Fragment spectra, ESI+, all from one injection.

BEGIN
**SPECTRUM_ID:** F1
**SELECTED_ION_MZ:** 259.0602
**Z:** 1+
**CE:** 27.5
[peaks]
149.0234=100 (C8H5O3+)
231.0652=71 (C13H11O4+ (CO lost))
259.0602=47 (C14H11O5+ precursor)
213.0547=23 (C13H9O3+ (CH2O2 lost))
121.0287=19 (C7H5O2+)
185.0598=15 (C12H9O2+ (C2H2O3 lost))
157.0649=9 (C11H9O+)
241.0495=8 (C14H9O4+ (H2O lost))
123.0443=6
65.0394=4
150.0314=4
68.9979=4 (C3HO2+)
129.0701=3
175.0752=3 (C11H11O2+ (C3O3 lost))
147.0442=2 (C9H7O2+)
139.0542=2
128.0621=2
163.0390=2 (C9H7O3+ (C5H4O2 lost))
END
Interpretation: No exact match. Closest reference: Taxifolin, O=C1c2c(O)cc(O)cc2OC(c2ccc(O)c(O)c2)C1O ([M+H-H2O]+ 287.0550), shifted by -27.9949 (-CO). That gives C14H11O5+. Treat the relationship as a lead only.

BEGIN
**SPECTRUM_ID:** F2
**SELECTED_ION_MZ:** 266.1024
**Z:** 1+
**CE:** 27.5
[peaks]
102.0555=100 (C4H8NO2+)
91.0549=78 (C7H7+)
148.0605=60 (C5H10NO4+)
88.0400=53 (C3H6NO2+)
60.0453=11 (C2H6NO+)
70.0296=8 (C3H4NO+)
220.0971=8 (C12H14NO3+ (CH2O2 lost))
70.0563=3
206.0818=3
248.0923=2
146.0602=2
130.0502=2
234.0772=1
266.1028=1 (C13H16NO5+ precursor)
65.0395=1
113.0236=1
END
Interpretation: C13H16NO5+; most likely C13H15NO5 as [M+H]+. No structure assigned. Likely class: Carboxylic acids and derivatives.

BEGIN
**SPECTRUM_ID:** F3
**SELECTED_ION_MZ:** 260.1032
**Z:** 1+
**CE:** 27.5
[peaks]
242.0925=100 (C13H12N3O2+ (H2O lost))
130.0653=98 (C9H8N+)
146.0602=50 (C9H8NO+)
157.0762=35 (C10H9N2+)
260.1029=32 (C13H14N3O3+ precursor)
115.0505=29 (C4H7N2O2+)
99.0558=24 (C4H7N2O+)
158.0602=23 (C10H8NO+)
134.0602=21 (C8H8NO+)
127.0505=12 (C5H7N2O2+)
132.0445=11 (C8H6NO+)
175.0865=9 (C10H11N2O+ (C3H3NO2 lost))
214.0967=9
85.0654=8
170.0603=7
73.0404=6 (C2H5N2O+)
141.0661=6
187.0873=5 (C11H11N2O+ (C2H3NO2 lost))
END
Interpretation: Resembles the [M+H]+ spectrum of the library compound (CC(C)CC1NC(=O)C2CC3(O)c4ccccc4NC3N2C1=O, m/z 316.1656); the precursor differs by -C4H8. So [M+H]+ of C13H13N3O3. The link is tentative.

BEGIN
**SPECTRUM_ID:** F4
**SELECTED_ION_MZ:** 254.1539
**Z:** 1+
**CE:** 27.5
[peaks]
121.0651=100 (C8H9O+)
134.0966=50 (C9H12N+)
254.1541=43 (C17H20NO+ precursor)
93.0705=16 (C7H9+)
103.0547=13 (C8H7+)
91.0548=9 (C7H7+)
210.1488=5
53.0395=2
95.0496=2
98.9847=2
119.0732=2
118.0653=1
105.0451=1
122.0685=1
END
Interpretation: Composition C17H20NO+; not identified further.

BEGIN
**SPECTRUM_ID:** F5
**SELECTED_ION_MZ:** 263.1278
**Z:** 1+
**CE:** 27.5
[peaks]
135.0806=100 (C9H11O+)
81.0706=54 (C6H9+)
245.1176=51 (C15H17O3+ (H2O lost))
95.0861=47 (C7H11+)
107.0860=38 (C8H11+)
203.1068=33 (C13H15O2+ (C2H4O2 lost))
93.0705=33 (C7H9+)
109.1017=31 (C8H13+)
67.0551=29 (C5H7+)
187.1119=28 (C13H15O+ (C2H4O3 lost))
105.0704=28 (C8H9+)
97.0654=24 (C6H9O+)
91.0548=23 (C7H7+)
119.0858=23 (C9H11+)
121.1015=22 (C9H13+)
69.0707=21 (C5H9+)
79.0550=21 (C6H7+)
135.1167=19 (C10H15+)
END
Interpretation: Composition C15H19O4+; not identified further.

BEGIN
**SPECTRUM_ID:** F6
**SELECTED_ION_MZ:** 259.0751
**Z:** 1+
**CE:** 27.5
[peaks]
100.0221=100 (C4H6NS+)
146.0272=97 (C5H8NO2S+)
213.0695=25 (C9H13N2O2S+ (CH2O2 lost))
259.0757=23 (C10H15N2O4S+ precursor)
74.0066=7 (C2H4NS+)
169.0349=5
187.0448=5
84.0815=5 (C5H10N+)
119.0192=5
101.0090=4
118.0325=4 (C4H8NOS+)
133.0349=3
153.0185=3
67.0425=3
70.0660=3
129.1026=2
131.0193=2
231.0338=2
END
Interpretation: Composition C10H15N2O4S+; not identified further. Likely class: Carboxylic acids and derivatives.

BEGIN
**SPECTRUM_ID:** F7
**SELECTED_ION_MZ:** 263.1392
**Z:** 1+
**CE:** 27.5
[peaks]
130.0501=100 (C5H8NO3+)
134.0966=90 (C9H12N+)
85.0291=24 (C4H5O2+)
84.0451=16 (C4H6NO+)
217.1338=16 (C13H17N2O+ (CH2O2 lost))
263.1395=14 (C14H19N2O3+ precursor)
102.0555=12 (C4H8NO2+)
174.0915=4 (C11H12NO+ (C3H7NO2 lost))
118.0655=4 (C8H8N+)
119.0733=4
95.0134=3
246.1126=2
112.0398=2
98.9761=2
200.1068=2
56.0506=1
146.0965=1
188.0707=1
END
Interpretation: Composition C14H19N2O3+; not identified further. Likely class: Carboxylic acids and derivatives.

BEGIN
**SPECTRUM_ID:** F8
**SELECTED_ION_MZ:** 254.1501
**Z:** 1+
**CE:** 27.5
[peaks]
254.1497=100 (C12H20N3O3+ precursor)
110.0717=86 (C5H8N3+)
208.1447=58 (C11H18N3O+ (CH2O2 lost))
163.1231=45 (C10H15N2+ (C2H5NO3 lost))
95.0609=25 (C5H7N2+)
190.1342=19 (C11H16N3+ (CH2O2 + H2O lost))
83.0611=18 (C4H7N2+)
81.0706=16 (C6H9+)
195.1129=15 (C10H15N2O2+ (C2H5NO lost))
93.0452=12 (C5H5N2+)
98.0605=5 (C5H8NO+)
98.9847=5
79.0550=4 (C6H7+)
193.1338=4 (C11H17N2O+ (CH3NO2 lost))
158.0668=4
156.0768=4 (C6H10N3O2+ (C6H10O lost))
70.0660=4 (C4H8N+)
111.0556=4 (C5H7N2O+)
END
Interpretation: C12H20N3O3+; most likely C12H19N3O3 as [M+H]+. No structure assigned. Likely class: Carboxylic acids and derivatives.

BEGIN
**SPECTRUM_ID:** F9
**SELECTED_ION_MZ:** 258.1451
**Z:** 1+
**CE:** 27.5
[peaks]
129.1025=100 (C6H13N2O+)
84.0815=96 (C5H10N+)
84.0451=23 (C4H6NO+)
258.1449=20 (C11H20N3O4+ precursor)
235.0668=11
212.1395=10 (C10H18N3O2+ (CH2O2 lost))
110.0718=10 (C5H8N3+)
146.0271=9
119.0193=9
100.0219=7
101.0089=7
130.0501=6 (C5H8NO3+)
253.0771=6
95.0608=5 (C5H7N2+)
175.0089=4
121.0166=4
195.1128=4
133.0345=3
END
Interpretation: Composition C11H20N3O4+; not identified further. Likely class: Carboxylic acids and derivatives.
Structure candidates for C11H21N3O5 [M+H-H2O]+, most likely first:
  gamma-Glutamyllysine, NCCCCC(NC(=O)CCC(N)C(=O)O)C(=O)O 13%
  other 87%

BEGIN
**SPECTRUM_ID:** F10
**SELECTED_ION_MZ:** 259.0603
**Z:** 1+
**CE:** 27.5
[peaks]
149.0234=100 (C8H5O3+)
231.0652=70 (C13H11O4+ (CO lost))
259.0602=52 (C14H11O5+ precursor)
213.0546=23 (C13H9O3+ (CH2O2 lost))
121.0287=20 (C7H5O2+)
185.0598=16 (C12H9O2+ (C2H2O3 lost))
157.0649=9
241.0496=9 (C14H9O4+ (H2O lost))
123.0443=6 (C7H7O2+)
97.0653=5
163.0391=4
150.0315=4
68.9978=4
144.0808=4
65.0393=4
215.0703=3 (C13H11O3+ (CO2 lost))
175.0753=3
129.0701=3
END
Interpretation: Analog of Brazilein (O=C1C=CC2=C3c4cc(O)c(O)cc4CC3(O)COC2=C1); mass difference -26.0157, -C2H2. Likely C14H10O5, observed as [M+H]+. Probably C2H2 fewer; the site is not known. The formula is firmer than the structure.

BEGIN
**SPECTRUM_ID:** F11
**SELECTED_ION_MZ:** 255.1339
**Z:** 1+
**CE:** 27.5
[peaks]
142.0501=100 (C6H8NO3+)
96.0450=83 (C5H6NO+)
255.1343=35 (C12H19N2O4+ precursor)
159.0766=35 (C6H11N2O3+ (C6H8O lost))
69.0707=32 (C5H9+)
114.0919=20 (C6H12NO+)
113.0714=19 (C5H9N2O+)
98.9847=18
238.1074=14 (C12H16NO4+ (NH3 lost))
141.0657=10 (C6H9N2O2+)
97.0654=8 (C6H9O+)
95.0609=7 (C5H7N2+)
68.0503=6
121.0651=5
122.0684=5
193.1423=4
53.0394=4
192.1017=4 (C11H14NO2+ (CH5NO2 lost))
END
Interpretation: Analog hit: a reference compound | CCCC=CC(=O)NC(CCC(N)=O)C(=O)O | [M+H]+ | delta +12.0000 | +C. So [M+H]+ of C12H18N2O4. The formula is firmer than the structure.

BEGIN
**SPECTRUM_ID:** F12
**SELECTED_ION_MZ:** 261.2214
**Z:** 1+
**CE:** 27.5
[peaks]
261.2214=100 (C18H29O+ precursor)
93.0704=77 (C7H9+)
79.0549=59 (C6H7+)
81.0706=49 (C6H9+)
121.1015=46 (C9H13+)
107.0859=45 (C8H11+)
67.0551=41 (C5H7+)
95.0861=40 (C7H11+)
135.1170=35 (C10H15+)
243.2110=34 (C18H27+ (H2O lost))
91.0548=28 (C7H7+)
149.1326=28 (C11H17+)
163.1483=20 (C12H19+ (C6H10O lost))
105.0703=20 (C8H9+)
145.1013=16 (C11H13+)
119.0859=15 (C9H11+)
109.1016=15 (C8H13+)
131.0857=14 (C10H11+)
END
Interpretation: Composition C18H29O+; not identified further.

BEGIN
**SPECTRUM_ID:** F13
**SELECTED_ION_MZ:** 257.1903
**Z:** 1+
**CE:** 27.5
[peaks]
121.1016=100 (C9H13+)
257.1904=96 (C18H25O+ precursor)
199.1483=35 (C15H19+ (C3H6O lost))
105.0704=29 (C8H9+)
119.0859=22 (C9H11+)
157.1015=21 (C12H13+)
135.0807=20 (C9H11O+)
143.0858=20 (C11H11+)
145.1014=18 (C11H13+)
93.0705=17 (C7H9+)
107.0861=17 (C8H11+)
173.1329=16 (C13H17+ (C5H8O lost))
239.1799=14 (C18H23+ (H2O lost))
131.0859=13 (C10H11+)
159.1171=12 (C12H15+ (C6H10O lost))
109.1016=12 (C8H13+)
213.1641=12 (C16H21+ (C2H4O lost))
91.0549=11 (C7H7+)
END
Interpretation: Composition C18H25O+; not identified further. Likely class: Prenol lipids.

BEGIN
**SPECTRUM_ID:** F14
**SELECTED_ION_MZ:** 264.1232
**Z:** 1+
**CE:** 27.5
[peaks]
134.0966=100 (C9H12N+)
264.1231=84 (C14H18NO4+ precursor)
85.0291=67 (C4H5O2+)
118.0654=11 (C8H8N+)
119.0733=9
57.0344=5 (C3H5O+)
131.0341=4
247.0965=3
71.0135=2
117.0703=2
113.0239=1
183.0799=1
103.0394=1
201.0909=1
161.0597=1
END
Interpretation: Best ion formula, uncertain: C14H18NO4+.

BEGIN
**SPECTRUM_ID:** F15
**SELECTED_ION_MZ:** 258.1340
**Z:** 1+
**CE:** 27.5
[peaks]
148.0605=100 (C5H10NO4+)
102.0555=90 (C4H8NO2+)
88.0399=49 (C3H6NO2+)
258.1339=47 (C12H20NO5+ precursor)
83.0862=40 (C6H11+)
55.0551=39 (C4H7+)
180.1020=14 (C10H14NO2+ (C2H6O3 lost))
69.0707=10 (C5H9+)
60.0453=9 (C2H6NO+)
97.0654=9 (C6H9O+)
212.1278=8 (C11H18NO3+ (CH2O2 lost))
70.0295=6 (C3H4NO+)
111.0808=5 (C7H11O+)
85.0114=5
113.0423=5
130.0502=5 (C5H8NO3+)
215.0706=5
55.0187=4 (C3H3O+)
END
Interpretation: Composition C12H20NO5+; not identified further. Likely class: Carboxylic acids and derivatives.

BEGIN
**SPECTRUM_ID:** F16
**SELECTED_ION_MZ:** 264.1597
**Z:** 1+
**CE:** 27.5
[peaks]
97.0654=100 (C6H9O+)
137.0598=67 (C8H9O2+)
233.1174=50 (C14H17O3+ (CH5N lost))
264.1596=47 (C15H22NO3+ precursor)
91.0549=14 (C7H7+)
79.0550=13 (C6H7+)
189.0911=11 (C12H13O2+ (C3H9NO lost))
69.0708=9 (C5H9+)
119.0495=8 (C8H7O+)
147.0442=7 (C9H7O2+)
247.1327=7 (C15H19O3+ (NH3 lost))
215.1068=4
55.0188=3
67.0551=3
149.0602=2
135.0442=2
133.0651=2
81.0342=2
END
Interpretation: Composition C15H22NO3+; not identified further.

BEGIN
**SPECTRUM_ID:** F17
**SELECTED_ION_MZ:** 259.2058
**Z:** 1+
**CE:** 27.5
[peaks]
259.2059=100 (C18H27O+ precursor)
175.1484=67 (C13H19+ (C5H8O lost))
119.0859=41 (C9H11+)
105.0704=33 (C8H9+)
133.1014=31 (C10H13+)
69.0707=30 (C5H9+)
159.1171=28 (C12H15+)
145.1013=27 (C11H13+)
161.1326=26 (C12H17+ (C6H10O lost))
201.1641=24 (C15H21+ (C3H6O lost))
81.0706=22 (C6H9+)
95.0862=19 (C7H11+)
147.1169=18 (C11H15+)
91.0549=18 (C7H7+)
123.1172=18 (C9H15+)
71.0500=17 (C4H7O+)
107.0861=16 (C8H11+)
85.0655=16 (C5H9O+)
END
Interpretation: Composition C18H27O+; not identified further.

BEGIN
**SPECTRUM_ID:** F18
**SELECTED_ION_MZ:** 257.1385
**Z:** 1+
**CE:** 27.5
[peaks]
137.0598=100 (C8H9O2+)
133.0649=47 (C9H9O+)
105.0703=34 (C8H9+)
107.0496=26 (C7H7O+)
165.0912=24 (C10H13O2+ (C3H8O3 lost))
57.0345=6 (C3H5O+)
79.0550=5 (C6H7+)
122.0367=4
175.0756=4
183.1013=4
103.0546=3
163.0754=3
55.0186=3
91.0548=2
131.0490=2
75.0448=2
71.0603=2
81.0704=2
END
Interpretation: C13H21O5+; most likely C13H20O5 as [M+H]+. No structure assigned.
Structure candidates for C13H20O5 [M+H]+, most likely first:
  2-[4-(3-Hydroxypropyl)-2-methoxyphenoxy]-1,3-propanediol, COc1cc(CCCO)ccc1OC(CO)CO 50%
  other 50%

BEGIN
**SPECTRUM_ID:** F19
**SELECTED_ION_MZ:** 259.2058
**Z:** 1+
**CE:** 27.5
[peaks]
259.2059=100 (C18H27O+ precursor)
105.0704=54 (C8H9+)
91.0549=40 (C7H7+)
119.0859=40 (C9H11+)
133.1014=32 (C10H13+)
147.1170=25 (C11H15+)
67.0551=23 (C5H7+)
241.1954=19 (C18H25+ (H2O lost))
93.0705=19 (C7H9+)
131.0858=18 (C10H11+)
81.0706=18 (C6H9+)
145.1013=18 (C11H13+)
161.1327=18 (C12H17+ (C6H10O lost))
79.0550=18 (C6H7+)
159.1171=15 (C12H15+)
95.0862=13 (C7H11+)
117.0703=11 (C9H9+)
175.1485=11 (C13H19+ (C5H8O lost))
END
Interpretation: Composition C18H27O+; not identified further.

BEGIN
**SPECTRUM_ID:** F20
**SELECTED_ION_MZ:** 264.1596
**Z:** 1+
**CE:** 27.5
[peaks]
97.0654=100 (C6H9O+)
233.1174=91 (C14H17O3+ (CH5N lost))
137.0599=84 (C8H9O2+)
264.1597=54 (C15H22NO3+ precursor)
91.0548=17 (C7H7+)
79.0550=13 (C6H7+)
119.0495=13 (C8H7O+)
69.0707=11 (C5H9+)
189.0911=10 (C12H13O2+ (C3H9NO lost))
147.0440=5 (C9H7O2+)
55.0186=3
232.0714=3
247.1339=3
133.0650=2
67.0550=2
105.0338=2
215.1070=2
109.0651=1
END
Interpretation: Composition C15H22NO3+; not identified further.

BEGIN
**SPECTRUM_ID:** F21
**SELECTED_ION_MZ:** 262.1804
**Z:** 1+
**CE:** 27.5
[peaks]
262.1803=100 (C16H24NO2+ precursor)
176.1435=77 (C12H18N+ (C4H6O2 lost))
87.0447=32 (C4H7O2+)
118.0655=12 (C8H8N+)
132.1021=5 (C6H14NO2+)
150.1127=5
70.0660=4 (C4H8N+)
132.0810=4 (C9H10N+)
146.0963=4 (C10H12N+)
88.0764=4 (C4H10NO+)
57.0709=2
133.0885=2
218.2119=2
177.1470=1
114.0917=1
END
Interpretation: Composition C16H24NO2+; not identified further.

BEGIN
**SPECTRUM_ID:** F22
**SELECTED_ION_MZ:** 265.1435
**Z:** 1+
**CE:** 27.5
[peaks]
119.0859=100 (C9H11+)
135.0806=78 (C9H11O+)
175.0756=69 (C11H11O2+ (C4H10O2 lost))
105.0704=65 (C8H9+)
91.0548=51 (C7H7+)
265.1457=48 (C15H21O4+ precursor)
187.1117=46 (C13H15O+ (C2H6O3 lost))
161.0963=43 (C11H13O+)
121.0654=43 (C8H9O+)
95.0497=42 (C6H7O+)
159.1171=42 (C12H15+)
147.0806=39 (C10H11O+)
175.1116=38 (C12H15O+ (C3H6O3 lost))
247.1334=38 (C15H19O3+ (H2O lost))
159.0806=37 (C11H11O+)
93.0705=37 (C7H9+)
203.1067=37 (C13H15O2+ (C2H6O2 lost))
131.0857=36 (C10H11+)
END
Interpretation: Composition C15H21O4+; not identified further.

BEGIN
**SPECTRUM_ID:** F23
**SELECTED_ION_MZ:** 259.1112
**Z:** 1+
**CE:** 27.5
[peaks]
85.0113=100 (C4H5S+)
113.0423=98 (C6H9S+)
156.0843=75 (C8H14NS+)
97.0653=69 (C6H9O+)
79.0550=61 (C6H7+)
259.1149=47
156.1020=42 (C8H14NO2+)
130.0501=41 (C5H8NO3+)
163.0391=33
81.0706=32 (C6H9+)
98.0970=32 (C6H12N+)
215.0702=31
86.0066=29 (C3H4NS+)
173.0237=25
116.0169=21 (C4H6NOS+)
242.0846=16 (C11H16NO3S+ (NH3 lost))
110.0969=15 (C7H12N+)
82.0658=14 (C5H8N+)
END
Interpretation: C11H19N2O3S+; most likely C11H18N2O3S as [M+H]+. No structure assigned.

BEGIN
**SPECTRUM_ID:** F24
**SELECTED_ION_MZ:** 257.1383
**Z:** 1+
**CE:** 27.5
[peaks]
137.0598=100 (C8H9O2+)
133.0650=46 (C9H9O+)
105.0703=32 (C8H9+)
165.0913=22 (C10H13O2+ (C3H8O3 lost))
57.0343=6 (C3H5O+)
107.0496=5 (C7H7O+)
203.0341=5
79.0552=4 (C6H7+)
163.0753=4
122.0367=4
183.1018=3
229.0506=3
175.0764=3
55.0187=3
103.0547=3
201.0548=2
91.0547=2
75.0448=2
END
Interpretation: C13H21O5+; most likely C13H20O5 as [M+H]+. No structure assigned.
Structure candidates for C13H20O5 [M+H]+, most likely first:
  2-[4-(3-Hydroxypropyl)-2-methoxyphenoxy]-1,3-propanediol, COc1cc(CCCO)ccc1OC(CO)CO 50%
  other 50%

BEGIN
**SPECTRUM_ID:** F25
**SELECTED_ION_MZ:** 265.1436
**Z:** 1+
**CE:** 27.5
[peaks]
119.0859=100 (C9H11+)
91.0549=94 (C7H7+)
135.0806=85 (C9H11O+)
105.0704=81 (C8H9+)
175.0758=65 (C11H11O2+ (C4H10O2 lost))
147.0806=56 (C10H11O+)
131.0858=48 (C10H11+)
203.1067=46 (C13H15O2+ (C2H6O2 lost))
93.0706=46 (C7H9+)
159.0807=45 (C11H11O+)
121.0651=44 (C8H9O+)
95.0497=44 (C6H7O+)
247.1311=42
265.1468=42 (C15H21O4+ precursor)
159.1171=41 (C12H15+)
161.0962=39 (C11H13O+)
201.1273=38 (C14H17O+ (CH2O2 + H2O lost))
69.0343=38 (C4H5O+)
END
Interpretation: Composition C15H21O4+; not identified further.

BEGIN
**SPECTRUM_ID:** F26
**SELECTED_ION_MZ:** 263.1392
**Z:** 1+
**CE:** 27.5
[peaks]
130.0653=100 (C9H8N+)
158.0602=96 (C10H8NO+)
60.0817=69 (C3H10N+)
204.0656=51 (C11H10NO3+ (C3H9N lost))
186.0551=49 (C11H8NO2+ (C3H11NO lost))
263.1392=48 (C14H19N2O3+ precursor)
132.0446=25 (C8H6NO+)
176.0708=23 (C10H10NO2+ (C4H9NO lost))
148.0760=9 (C9H10NO+)
120.0809=4 (C8H10N+)
132.0809=4
58.0659=3
98.9758=3
115.0551=3
116.0712=2
130.0855=2
245.1291=2
160.0760=2
END
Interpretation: Composition C14H19N2O3+; not identified further.
Structure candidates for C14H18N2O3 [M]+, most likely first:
  C[N+](C)(C)C(Cc1c[nH]c2ccc(O)cc12)C(=O)[O-] 30%
  other 70%

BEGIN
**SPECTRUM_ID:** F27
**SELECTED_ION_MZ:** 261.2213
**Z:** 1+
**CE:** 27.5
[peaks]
93.0705=100 (C7H9+)
261.2212=98 (C18H29O+ precursor)
79.0550=83 (C6H7+)
107.0860=59 (C8H11+)
81.0706=57 (C6H9+)
67.0551=49 (C5H7+)
121.1015=44 (C9H13+)
95.0861=43 (C7H11+)
91.0548=42 (C7H7+)
135.1170=35 (C10H15+)
243.2110=32 (C18H27+ (H2O lost))
105.0704=27 (C8H9+)
149.1327=26 (C11H17+)
131.0857=23 (C10H11+)
119.0859=18 (C9H11+)
145.1012=17 (C11H13+)
163.1484=17 (C12H19+ (C6H10O lost))
133.1014=16 (C10H13+)
END
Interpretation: Composition C18H29O+; not identified further.

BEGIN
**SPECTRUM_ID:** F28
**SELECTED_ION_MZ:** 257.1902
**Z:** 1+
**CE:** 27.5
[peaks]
257.1904=100 (C18H25O+ precursor)
121.1015=91 (C9H13+)
199.1484=40 (C15H19+ (C3H6O lost))
105.0704=30 (C8H9+)
119.0859=25 (C9H11+)
157.1015=25 (C12H13+)
173.1328=22 (C13H17+ (C5H8O lost))
159.1170=21 (C12H15+ (C6H10O lost))
145.1014=20 (C11H13+)
143.0858=19 (C11H11+)
135.0807=18 (C9H11O+)
93.0706=17 (C7H9+)
107.0861=16 (C8H11+)
171.1171=14 (C13H15+ (C5H10O lost))
131.0859=14 (C10H11+)
239.1798=14 (C18H23+ (H2O lost))
109.1017=13 (C8H13+)
213.1640=12 (C16H21+ (C2H4O lost))
END
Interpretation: Composition C18H25O+; not identified further. Likely class: Prenol lipids.

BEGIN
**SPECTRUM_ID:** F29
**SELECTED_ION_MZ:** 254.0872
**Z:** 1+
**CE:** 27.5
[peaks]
219.0501=100 (C8H11O7+ (H2O + NH3 lost))
159.0290=46 (C6H7O5+ (C2H9NO3 lost))
103.0395=21 (C4H7O3+)
75.0448=17 (C3H7O2+)
98.9846=8
187.0240=7 (C7H7O6+ (CH9NO2 lost))
61.0292=6 (C2H5O2+)
71.0134=6 (C3H3O2+)
87.0443=6 (C4H7O2+)
121.0284=5 (C7H5O2+)
131.0338=5 (C5H7O4+)
210.1492=4
89.0238=4
74.0244=3
208.0968=3
55.9428=2
135.0801=2
146.0962=2
END
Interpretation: C8H16NO8+; most likely C8H12O8 as [M+NH4]+. No structure assigned.
Structure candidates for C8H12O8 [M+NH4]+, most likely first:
  COC(=O)C(O)C(O)(C(=O)OC)C(=O)OC (in silico) 13%
  COC(=O)C(O)C(O)(CC(=O)O)C(=O)OC 9%
  other 78%

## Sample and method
Species named by the depositors: Saraca dives
MS platform: Q Exactive
Study: Reference metabolome of Saraca dives, several tissues, redundant spectra removed
